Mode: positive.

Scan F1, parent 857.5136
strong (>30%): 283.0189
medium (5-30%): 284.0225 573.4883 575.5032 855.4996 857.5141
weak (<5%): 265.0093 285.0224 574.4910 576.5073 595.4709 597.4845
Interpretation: [M+Na]+ of PI 34:2, C43H79O13P. Estimated probability 0.93. tR 790 s.
Fragment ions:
  857.5141 precursor
  283.0189 C6H13NaO9P+

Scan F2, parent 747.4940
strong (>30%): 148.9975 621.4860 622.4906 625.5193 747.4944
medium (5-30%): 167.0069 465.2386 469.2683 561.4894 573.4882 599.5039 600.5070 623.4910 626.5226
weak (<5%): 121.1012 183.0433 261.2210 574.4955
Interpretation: C41H73NaO8P+; most likely C41H73O8P as [M+Na]+. No structure assigned. Likely class: Glycerophospholipids. Estimated probability 0.93. tR 780 s.
Fragment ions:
  747.4944 precursor
  625.5193 C39H70NaO4+ (loss of C2H3O4P)
  261.2210 C18H29O+
  183.0433 C12H7O2+
  167.0069 C2H9NaO5P+
  148.9975 C2H7NaO4P+
  121.1012 C9H13+
Structure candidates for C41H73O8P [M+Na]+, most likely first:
  30% CCCCCC=CCC=CCCCCCCCC(=O)OCC(COP(=O)(O)OCC)OC(=O)CCCCCCCC=CCC=CCCCCC
  7% CCCC=CCC=CCCCCCCCC(=O)OCC(COP(=O)(O)OCC)OC(=O)CCCCCCCCCC=CCC=CCCCCC
  3% CCCCC=CCC=CCCCCCCCC(=O)OCC(COP(=O)(O)OCC)OC(=O)CCCCCCCC=CCC=CCCCCCC
  60% none of these

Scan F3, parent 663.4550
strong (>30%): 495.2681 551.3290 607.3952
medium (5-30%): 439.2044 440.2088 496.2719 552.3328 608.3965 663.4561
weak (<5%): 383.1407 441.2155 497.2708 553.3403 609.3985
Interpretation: Neutral formula C42H63O4P ([M+H]+); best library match Tris(2,4-di-tert-butylphenyl)phosphate, SMILES CC(C)(C)c1ccc(OP(=O)(Oc2ccc(C(C)(C)C)cc2C(C)(C)C)Oc2ccc(C(C)(C)C)cc2C(C)(C)C)c(C(C)(C)C)c1. Class: Organic acids and derivatives / Organic phosphoric acids and derivatives. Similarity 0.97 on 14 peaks. tR 711 s.
Fragment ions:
  663.4561 precursor
  607.3952 C38H56O4P+ (loss of C4H8)
  553.3403 C34H50O4P+ (loss of C8H14)
  551.3290 C34H48O4P+ (loss of C8H16)
  495.2681 C30H40O4P+ (loss of C12H24)
  441.2155 C26H34O4P+
  439.2044 C26H32O4P+
  383.1407 C22H24O4P+

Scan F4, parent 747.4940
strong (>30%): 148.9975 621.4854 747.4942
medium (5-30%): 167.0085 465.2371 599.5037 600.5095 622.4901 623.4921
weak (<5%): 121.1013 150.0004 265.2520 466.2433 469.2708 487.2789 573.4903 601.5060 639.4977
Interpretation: C41H73NaO8P+; most likely C41H73O8P as [M+Na]+. No structure assigned. Likely class: Glycerophospholipids. Estimated probability 0.97. tR 747 s.
Fragment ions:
  747.4942 precursor
  167.0085 C2H9NaO5P+
  148.9975 C2H7NaO4P+
Structure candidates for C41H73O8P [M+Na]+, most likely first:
  30% CCCCCC=CCC=CCCCCCCCC(=O)OCC(COP(=O)(O)OCC)OC(=O)CCCCCCCC=CCC=CCCCCC
  7% CCCC=CCC=CCCCCCCCC(=O)OCC(COP(=O)(O)OCC)OC(=O)CCCCCCCCCC=CCC=CCCCCC
  3% CCCCC=CCC=CCCCCCCCC(=O)OCC(COP(=O)(O)OCC)OC(=O)CCCCCCCC=CCC=CCCCCCC
  60% none of these

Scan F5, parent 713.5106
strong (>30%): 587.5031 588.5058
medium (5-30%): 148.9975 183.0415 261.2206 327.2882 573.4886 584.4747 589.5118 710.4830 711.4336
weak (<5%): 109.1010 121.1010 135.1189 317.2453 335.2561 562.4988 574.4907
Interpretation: C40H74O8P+; most likely C40H73O8P as [M+H]+. No structure assigned. Likely class: Glycerophospholipids. Estimated probability 0.96. tR 781 s.
Fragment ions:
  587.5031 C38H67O4+ (loss of C2H7O4P)
  573.4886 C37H65O4+ (loss of C3H9O4P)
  335.2561 C21H35O3+
  327.2882 C20H39O3+
  261.2206 C18H29O+
  183.0415 C5H12O5P+
Structure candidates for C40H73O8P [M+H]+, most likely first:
  48% CCC=CCC=CCC=CCCCCCCCC(=O)OC(COC(=O)CCCCCCCCCCCCCCCC)COP(=O)(O)OCC
  3% CCC=CCC=CCC=CCCCCCCCC(=O)OCC(COP(=O)(O)OCC)OC(=O)CCCCCCCCCCCCCCCC (in silico)
  49% none of these

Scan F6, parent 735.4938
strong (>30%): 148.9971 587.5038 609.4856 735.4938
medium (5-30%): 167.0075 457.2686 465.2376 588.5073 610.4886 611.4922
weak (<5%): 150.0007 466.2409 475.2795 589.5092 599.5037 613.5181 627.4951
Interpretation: C40H73NaO8P+; most likely C40H73O8P as [M+Na]+. No structure assigned. Likely class: Glycerophospholipids. Estimated probability 0.98. tR 788 s.
Fragment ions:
  735.4938 precursor
  465.2376 C23H39NaO6P+
  167.0075 C2H9NaO5P+
  148.9971 C2H7NaO4P+
Structure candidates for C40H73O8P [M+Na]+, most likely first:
  44% CCC=CCC=CCC=CCCCCCCCC(=O)OC(COC(=O)CCCCCCCCCCCCCCCC)COP(=O)(O)OCC
  4% CCC=CCC=CCC=CCCCCCCCCCC(=O)OC(COC(=O)CCCCCCCCCCCCCC)COP(=O)(O)OCC
  3% CCC=CCC=CCC=CCCCCCCCC(=O)OCC(COP(=O)(O)OCC)OC(=O)CCCCCCCCCCCCCCCC (in silico)
  49% none of these

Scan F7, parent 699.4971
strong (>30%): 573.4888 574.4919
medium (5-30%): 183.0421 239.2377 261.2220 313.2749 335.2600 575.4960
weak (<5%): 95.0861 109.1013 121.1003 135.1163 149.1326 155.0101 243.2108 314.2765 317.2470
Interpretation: C39H72O8P+; most likely C39H71O8P as [M+H]+. No structure assigned. Likely class: Glycerophospholipids. Estimated probability 0.99. tR 714 s.
Fragment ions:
  573.4888 C37H65O4+ (loss of C2H7O4P)
  335.2600 C21H35O3+
  317.2470 C21H33O2+
  313.2749 C19H37O3+
  261.2220 C18H29O+
  239.2377 C16H31O+
  183.0421 C5H12O5P+
  135.1163 C10H15+
  121.1003 C9H13+
Structure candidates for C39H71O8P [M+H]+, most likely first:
  30% CCC=CCC=CCC=CCCCCCCCC(=O)OC(COC(=O)CCCCCCCCCCCCCCC)COP(=O)(O)OCC
  4% CCC=CCC=CCC=CCCCCCCCC(=O)OCC(COP(=O)(O)OCC)OC(=O)CCCCCCCCCCCCCCC (in silico)
  66% none of these

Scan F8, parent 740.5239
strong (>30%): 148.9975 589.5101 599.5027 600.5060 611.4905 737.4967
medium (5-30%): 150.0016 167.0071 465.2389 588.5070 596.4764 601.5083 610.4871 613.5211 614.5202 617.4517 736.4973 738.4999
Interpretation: PE 36:4, C41H74NO8P, [M+H]+; phosphatidylethanolamine by its class-specific fragments. Sum composition; the individual chains are not resolved. tR 789 s.
Fragment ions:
  617.4517 C34H66O7P+ (loss of C7H9NO)
  613.5211 C40H69O4+ (loss of CH6NO4P)
  599.5027 C39H67O4+ (loss of C2H8NO4P)
  588.5070 C34H71NO4P+ (loss of C7H4O4)

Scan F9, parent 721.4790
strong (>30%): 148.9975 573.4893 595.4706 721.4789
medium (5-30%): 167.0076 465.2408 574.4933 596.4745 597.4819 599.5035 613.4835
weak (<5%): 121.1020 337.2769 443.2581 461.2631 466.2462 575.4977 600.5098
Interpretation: C39H71NaO8P+; most likely C39H71O8P as [M+Na]+. No structure assigned. Likely class: Glycerophospholipids. Estimated probability 0.98. tR 706 s.
Fragment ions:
  721.4789 precursor
  599.5035 C37H68NaO4+ (loss of C2H3O4P)
  597.4819 C37H66NaO4+ (loss of C2H5O4P)
  465.2408 C23H39NaO6P+
  167.0076 C2H9NaO5P+
  148.9975 C2H7NaO4P+
Structure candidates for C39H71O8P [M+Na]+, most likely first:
  30% CCC=CCC=CCC=CCCCCCCCC(=O)OC(COC(=O)CCCCCCCCCCCCCCC)COP(=O)(O)OCC
  6% CCC=CCC=CCC=CCCCCCCCC(=O)OCC(COP(=O)(O)OCC)OC(=O)CCCCCCCCCCCCCCC (in silico)
  5% CCCCC=CCCCCCCCC(=O)OCC(COP(=O)(O)OCC)OC(=O)CCCCCCCCCC=CCC=CCCCCC
  59% none of these

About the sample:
Source given for the study: food metagenome
Instrument: maXis
Preparation in this study: Samples extracted in ethanol following FoodOmics protocols; C18 reversed-phase UHPLC with Bruker maXis Impact QTOF, positive polarity, LC-MS and LC-MS/MS.
Extract: ethanol
Method: C18 RP-UHPLC, maXis Impact QTOF, positive mode
Material: brussel sprout
Treatment: raw
Dataset: Qiime2 Metabolomics Plugin - Tutorial - Categorical Data
Tags: categorical data, food
MassIVE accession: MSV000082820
